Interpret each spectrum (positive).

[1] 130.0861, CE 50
(56.0494,4%) (70.0652,2%) (84.0443,12%)[C4H6NO+ (C2H6O lost)] (84.0807,100%)[C5H10N+ (CH2O2 lost)] (130.0862,20%)[C6H12NO2+ precursor]
Assignment: Ion formula C6H12NO2+; adduct and structure open. May be an in-source fragment. Estimated probability 1.00. tR 13.8 min.

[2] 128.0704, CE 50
(55.0542,26%)[C4H7+ (C2H3NO2 lost)] (70.0651,32%)[C4H8N+ (C2H2O2 lost)] (82.0652,100%)[C5H8N+ (CH2O2 lost)] (97.1307,13%) (100.0759,18%)[C5H10NO+ (CO lost)] (100.1371,12%) (128.0708,42%)[C6H10NO2+ precursor]
Assignment: Ion formula C6H10NO2+; adduct and structure open. Estimated probability 1.00. tR 13.8 min.

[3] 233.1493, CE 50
(56.0495,31%)[C3H6N+] (74.0599,100%)[C3H8NO+] (84.0807,20%)[C5H10N+] (86.0966,47%)[C5H12N+] (210.8477,17%)
Assignment: C10H21N2O4+; most likely C10H20N2O4 as [M+H]+. No structure assigned. Estimated probability 0.98. tR 13.8 min.

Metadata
Organism or sample type: Escherichia coli
MS platform: Thermo Orbitrap Exploris 240
Sample: time: 4 h; dose: 4x MIC; material: culture supernatant; strain: clinical isolate
Project: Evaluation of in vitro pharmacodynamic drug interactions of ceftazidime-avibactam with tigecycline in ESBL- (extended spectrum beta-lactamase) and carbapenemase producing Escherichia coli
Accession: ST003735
